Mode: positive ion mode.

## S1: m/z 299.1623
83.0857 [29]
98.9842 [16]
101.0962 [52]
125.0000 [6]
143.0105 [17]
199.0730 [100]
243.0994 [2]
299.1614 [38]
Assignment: [M+H]+ of C12H27O6P. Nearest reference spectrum Bis(2-butoxyethyl) hydrogen phosphate, CCCCOCCOP(=O)(O)OCCOCCCC; the fit is partial, so an isomer is as likely. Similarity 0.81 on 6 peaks. RT = 6.2 min.
Fragment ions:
- m/z 83.0857 C6H11+
- m/z 98.9842 H4O4P+
- m/z 101.0962 C6H13O+ loss of C6H15O5P
- m/z 143.0105 C2H8O5P+ loss of C10H20O
- m/z 199.0730 C6H16O5P+ loss of C6H12O
- m/z 243.0994 C8H20O6P+ loss of C4H8
- m/z 299.1614 C12H28O6P+ (precursor)

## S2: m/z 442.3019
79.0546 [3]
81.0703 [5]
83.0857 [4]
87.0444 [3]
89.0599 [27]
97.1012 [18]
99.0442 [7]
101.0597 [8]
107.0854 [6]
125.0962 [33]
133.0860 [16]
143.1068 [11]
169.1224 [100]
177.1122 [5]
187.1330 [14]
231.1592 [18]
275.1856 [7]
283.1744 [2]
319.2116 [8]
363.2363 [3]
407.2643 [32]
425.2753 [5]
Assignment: Likely formula C20H40O9 ([M+NH4]+, ion C20H44NO9+). RT = 6.2 min.
Fragment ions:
- m/z 81.0703 C6H9+
- m/z 89.0599 C4H9O2+
- m/z 97.1012 C7H13+
- m/z 99.0442 C5H7O2+
- m/z 101.0597 C5H9O2+
- m/z 107.0854 C8H11+
- m/z 125.0962 C8H13O+
- m/z 133.0860 C6H13O3+
- m/z 143.1068 C8H15O2+
- m/z 169.1224 C10H17O2+
- m/z 177.1122 C8H17O4+
- m/z 187.1330 C10H19O3+
- m/z 231.1592 C12H23O4+
- m/z 407.2643 C20H39O8+ loss of H2O + NH3
- m/z 425.2753 C20H41O9+ loss of NH3

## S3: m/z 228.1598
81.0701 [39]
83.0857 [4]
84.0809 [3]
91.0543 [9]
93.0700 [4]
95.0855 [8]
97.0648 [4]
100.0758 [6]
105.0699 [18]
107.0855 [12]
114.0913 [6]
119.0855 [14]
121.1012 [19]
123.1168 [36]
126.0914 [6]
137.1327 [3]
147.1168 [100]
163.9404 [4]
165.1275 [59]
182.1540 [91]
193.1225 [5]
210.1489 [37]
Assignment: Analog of FA 12:2;O2; mass difference -0.9840, +HN -O. Formula C12H21NO3, [M+H]+. The scaffold is a hypothesis. RT = 6.3 min.
Fragment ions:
- m/z 81.0701 C6H9+ loss of C6H13NO3
- m/z 83.0857 C6H11+ loss of C6H11NO3
- m/z 84.0809 C5H10N+ loss of C7H12O3
- m/z 91.0543 C7H7+ loss of C5H15NO3
- m/z 93.0700 C7H9+ loss of C5H13NO3
- m/z 95.0855 C7H11+ loss of C5H11NO3
- m/z 97.0648 C6H9O+ loss of C6H13NO2
- m/z 100.0758 C5H10NO+ loss of C7H12O2
- m/z 105.0699 C8H9+ loss of C4H13NO3
- m/z 107.0855 C8H11+ loss of C4H11NO3
- m/z 119.0855 C9H11+ loss of C3H11NO3
- m/z 121.1012 C9H13+ loss of C3H9NO3
- m/z 123.1168 C9H15+ loss of C3H7NO3
- m/z 126.0914 C7H12NO+ loss of C5H10O2
- m/z 137.1327 C10H17+ loss of C2H5NO3
- m/z 147.1168 C11H15+ loss of CH7NO3
- m/z 165.1275 C11H17O+ loss of CH5NO2
- m/z 182.1540 C11H20NO+ loss of CH2O2
- m/z 193.1225 C12H17O2+ loss of H2O + NH3

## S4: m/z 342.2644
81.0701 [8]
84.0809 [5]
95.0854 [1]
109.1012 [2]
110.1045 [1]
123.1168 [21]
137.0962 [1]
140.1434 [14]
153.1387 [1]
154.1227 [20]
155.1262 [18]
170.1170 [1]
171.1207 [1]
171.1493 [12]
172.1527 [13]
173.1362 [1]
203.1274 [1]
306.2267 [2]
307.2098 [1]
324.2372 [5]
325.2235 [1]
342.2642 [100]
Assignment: The ion is C19H36NO4+. RT = 6.3 min.
Fragment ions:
- m/z 81.0701 C6H9+
- m/z 84.0809 C5H10N+
- m/z 95.0854 C7H11+
- m/z 109.1012 C8H13+
- m/z 123.1168 C9H15+
- m/z 140.1434 C9H18N+
- m/z 154.1227 C9H16NO+ loss of C10H20O3
- m/z 170.1170 C9H16NO2+ loss of C10H20O2
- m/z 203.1274 C10H19O4+ loss of C9H17N
- m/z 342.2642 C19H36NO4+ (precursor)

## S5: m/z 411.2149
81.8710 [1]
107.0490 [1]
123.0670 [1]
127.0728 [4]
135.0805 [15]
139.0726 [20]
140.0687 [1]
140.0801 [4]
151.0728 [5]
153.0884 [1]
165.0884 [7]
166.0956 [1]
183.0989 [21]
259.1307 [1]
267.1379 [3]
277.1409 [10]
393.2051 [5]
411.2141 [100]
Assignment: Likely formula C21H26N6O3 ([M+H]+, ion C21H27N6O3+). Likely class: Benzene and substituted derivatives. RT = 6.4 min.
Fragment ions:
- m/z 107.0490 C7H7O+
- m/z 135.0805 C9H11O+
- m/z 165.0884 C6H9N6+
- m/z 183.0989 C6H11N6O+
- m/z 259.1307 C12H15N6O+ loss of C9H12O2
- m/z 277.1409 C12H17N6O2+ loss of C9H10O
- m/z 393.2051 C21H25N6O2+ loss of H2O
- m/z 411.2141 C21H27N6O3+ (precursor)
Structure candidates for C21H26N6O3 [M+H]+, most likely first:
- CC(C)(c1ccc(O)cc1)c1ccc(OCC(O)CNc2nc(N)nc(N)n2)cc1 (in silico) (21%)
- something else (79%)

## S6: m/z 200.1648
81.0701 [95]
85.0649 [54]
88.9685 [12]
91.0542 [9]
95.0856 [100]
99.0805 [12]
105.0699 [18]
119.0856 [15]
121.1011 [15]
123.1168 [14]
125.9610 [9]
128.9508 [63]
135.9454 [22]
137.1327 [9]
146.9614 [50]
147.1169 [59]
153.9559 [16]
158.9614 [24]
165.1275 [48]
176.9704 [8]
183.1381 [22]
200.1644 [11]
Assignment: The ion is C11H22NO2+. RT = 6.4 min.
Fragment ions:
- m/z 81.0701 C6H9+ loss of C5H13NO2
- m/z 85.0649 C5H9O+ loss of C6H13NO
- m/z 91.0542 C7H7+ loss of C4H15NO2
- m/z 95.0856 C7H11+ loss of C4H11NO2
- m/z 99.0805 C6H11O+ loss of C5H11NO
- m/z 105.0699 C8H9+ loss of C3H13NO2
- m/z 119.0856 C9H11+ loss of C2H11NO2
- m/z 121.1011 C9H13+ loss of C2H9NO2
- m/z 123.1168 C9H15+ loss of C2H7NO2
- m/z 137.1327 C10H17+ loss of CH5NO2
- m/z 147.1169 C11H15+ loss of 2 H2O + NH3
- m/z 165.1275 C11H17O+ loss of H2O + NH3
- m/z 183.1381 C11H19O2+ loss of NH3
- m/z 200.1644 C11H22NO2+ (precursor)

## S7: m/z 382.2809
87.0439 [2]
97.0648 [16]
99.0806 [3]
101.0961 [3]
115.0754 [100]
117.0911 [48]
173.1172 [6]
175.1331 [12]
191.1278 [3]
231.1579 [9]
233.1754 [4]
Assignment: Likely formula C18H36O7 ([M+NH4]+, ion C18H40NO7+). RT = 6.4 min.
Fragment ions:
- m/z 97.0648 C6H9O+
- m/z 115.0754 C6H11O2+
- m/z 117.0911 C6H13O2+
- m/z 173.1172 C9H17O3+
- m/z 175.1331 C9H19O3+
- m/z 233.1754 C12H25O4+ loss of C6H15NO3
Structure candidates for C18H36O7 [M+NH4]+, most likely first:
- CC(O)COC(C)COC(C)COC(C)COC(C)COCC1CO1 (in silico) (7%)
- CC(O)COC(C)COCC(C)OCC(C)OCC1COC(C)(C)O1 (4%)
- CC(=O)COCC(C)OCC(C)OCC(C)OCC(C)OCC(C)O (in silico) (3%)
- something else (86%)

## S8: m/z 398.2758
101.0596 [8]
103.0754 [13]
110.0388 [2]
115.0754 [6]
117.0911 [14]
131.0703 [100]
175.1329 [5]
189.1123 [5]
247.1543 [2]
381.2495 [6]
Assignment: Likely formula C18H36O8 ([M+NH4]+, ion C18H40NO8+). Likely class: Organooxygen compounds. RT = 6.4 min.
Fragment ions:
- m/z 101.0596 C5H9O2+
- m/z 103.0754 C5H11O2+
- m/z 115.0754 C6H11O2+
- m/z 117.0911 C6H13O2+
- m/z 131.0703 C6H11O3+
- m/z 175.1329 C9H19O3+
- m/z 189.1123 C9H17O4+
- m/z 381.2495 C18H37O8+ loss of NH3
Structure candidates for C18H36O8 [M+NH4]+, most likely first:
- CC(O)COC(C)COC(C)COC(C)COC(C)COC(C)C(=O)O (in silico) (14%)
- CC(O)COC(C)COC(C)COC(C)C(=O)OC(C)COC(C)CO (5%)
- something else (81%)

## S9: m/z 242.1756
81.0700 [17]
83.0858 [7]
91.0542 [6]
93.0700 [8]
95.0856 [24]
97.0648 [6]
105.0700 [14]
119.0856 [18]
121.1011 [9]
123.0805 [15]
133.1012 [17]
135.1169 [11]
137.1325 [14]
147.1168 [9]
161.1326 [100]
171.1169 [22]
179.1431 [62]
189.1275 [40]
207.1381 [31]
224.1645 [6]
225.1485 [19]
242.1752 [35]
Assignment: The ion is C13H24NO3+. RT = 6.4 min.
Fragment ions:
- m/z 81.0700 C6H9+ loss of C7H15NO3
- m/z 83.0858 C6H11+ loss of C7H13NO3
- m/z 91.0542 C7H7+ loss of C6H17NO3
- m/z 93.0700 C7H9+ loss of C6H15NO3
- m/z 95.0856 C7H11+ loss of C6H13NO3
- m/z 97.0648 C6H9O+ loss of C7H15NO2
- m/z 105.0700 C8H9+ loss of C5H15NO3
- m/z 119.0856 C9H11+ loss of C4H13NO3
- m/z 121.1011 C9H13+ loss of C4H11NO3
- m/z 123.0805 C8H11O+ loss of C5H13NO2
- m/z 133.1012 C10H13+ loss of C3H11NO3
- m/z 135.1169 C10H15+ loss of C3H9NO3
- m/z 137.1325 C10H17+ loss of C3H7NO3
- m/z 147.1168 C11H15+ loss of C2H9NO3
- m/z 161.1326 C12H17+ loss of CH7NO3
- m/z 171.1169 C13H15+ loss of H9NO3
- m/z 179.1431 C12H19O+ loss of CH5NO2
- m/z 189.1275 C13H17O+ loss of 2 H2O + NH3
- m/z 207.1381 C13H19O2+ loss of H2O + NH3
- m/z 224.1645 C13H22NO2+ loss of H2O
- m/z 225.1485 C13H21O3+ loss of NH3
- m/z 242.1752 C13H24NO3+ (precursor)

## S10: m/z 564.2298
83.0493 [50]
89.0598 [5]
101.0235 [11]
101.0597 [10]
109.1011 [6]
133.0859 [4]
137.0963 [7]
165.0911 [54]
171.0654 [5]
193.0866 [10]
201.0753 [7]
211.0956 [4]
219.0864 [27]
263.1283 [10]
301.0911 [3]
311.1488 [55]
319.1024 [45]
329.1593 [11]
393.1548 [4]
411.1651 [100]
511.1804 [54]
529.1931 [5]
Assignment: Level 4: C24H34O14 | [M+NH4]+. RT = 6.4 min.
Fragment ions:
- m/z 83.0493 C5H7O+
- m/z 89.0598 C4H9O2+
- m/z 101.0235 C4H5O3+
- m/z 101.0597 C5H9O2+
- m/z 109.1011 C8H13+
- m/z 137.0963 C9H13O+
- m/z 165.0911 C10H13O2+
- m/z 171.0654 C8H11O4+
- m/z 193.0866 C11H13O3+
- m/z 201.0753 C9H13O5+
- m/z 219.0864 C9H15O6+
- m/z 263.1283 C15H19O4+
- m/z 311.1488 C16H23O6+
- m/z 319.1024 C13H19O9+
- m/z 329.1593 C16H25O7+
- m/z 411.1651 C20H27O9+ loss of C4H11NO5
- m/z 511.1804 C24H31O12+ loss of 2 H2O + NH3
- m/z 529.1931 C24H33O13+ loss of H2O + NH3

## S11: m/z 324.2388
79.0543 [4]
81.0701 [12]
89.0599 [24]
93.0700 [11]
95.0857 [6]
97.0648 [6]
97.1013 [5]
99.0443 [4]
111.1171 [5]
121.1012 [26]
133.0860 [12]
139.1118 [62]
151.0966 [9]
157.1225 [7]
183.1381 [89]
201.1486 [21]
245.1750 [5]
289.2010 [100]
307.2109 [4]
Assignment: Likely formula C15H30O6 ([M+NH4]+, ion C15H34NO6+). RT = 6.5 min.
Fragment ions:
- m/z 79.0543 C6H7+
- m/z 81.0701 C6H9+
- m/z 89.0599 C4H9O2+
- m/z 93.0700 C7H9+
- m/z 95.0857 C7H11+
- m/z 97.0648 C6H9O+
- m/z 97.1013 C7H13+
- m/z 111.1171 C8H15+
- m/z 121.1012 C9H13+
- m/z 133.0860 C6H13O3+ loss of C9H21NO3
- m/z 139.1118 C9H15O+ loss of C6H19NO5
- m/z 151.0966 C6H15O4+ loss of C9H19NO2
- m/z 157.1225 C9H17O2+ loss of C6H17NO4
- m/z 245.1750 C13H25O4+ loss of C2H9NO2
- m/z 289.2010 C15H29O5+ loss of H2O + NH3
- m/z 307.2109 C15H31O6+ loss of NH3
Structure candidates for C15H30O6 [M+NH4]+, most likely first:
- O=C(CCCCCCCCO)OCCOCCOCCO (in silico) (7%)
- O=C(O)CCCCCCCCOCCOCCOCCO (in silico) (3%)
- something else (90%)

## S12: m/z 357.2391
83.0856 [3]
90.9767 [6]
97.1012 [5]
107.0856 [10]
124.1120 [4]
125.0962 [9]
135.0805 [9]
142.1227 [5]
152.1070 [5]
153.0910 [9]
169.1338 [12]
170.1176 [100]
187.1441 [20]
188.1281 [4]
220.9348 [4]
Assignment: Likely formula C18H32N2O5 ([M+H]+, ion C18H33N2O5+). RT = 6.5 min.
Fragment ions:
- m/z 97.1012 C7H13+
- m/z 107.0856 C8H11+
- m/z 124.1120 C8H14N+
- m/z 125.0962 C8H13O+
- m/z 135.0805 C9H11O+
- m/z 142.1227 C8H16NO+
- m/z 152.1070 C9H14NO+
- m/z 153.0910 C9H13O2+
- m/z 169.1338 C9H17N2O+ loss of C9H16O4
- m/z 170.1176 C9H16NO2+ loss of C9H17NO3
- m/z 187.1441 C9H19N2O2+ loss of C9H14O3
- m/z 188.1281 C9H18NO3+ loss of C9H15NO2
Structure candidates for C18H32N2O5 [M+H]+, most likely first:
- NC(=O)CCCCCCCC(=O)NC(=O)CCCCCCCC(=O)O (in silico) (19%)
- something else (81%)

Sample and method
MS platform: Q Exactive
Study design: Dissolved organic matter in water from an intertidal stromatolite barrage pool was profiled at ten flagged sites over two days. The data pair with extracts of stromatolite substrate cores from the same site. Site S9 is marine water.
Run type: blank
Method: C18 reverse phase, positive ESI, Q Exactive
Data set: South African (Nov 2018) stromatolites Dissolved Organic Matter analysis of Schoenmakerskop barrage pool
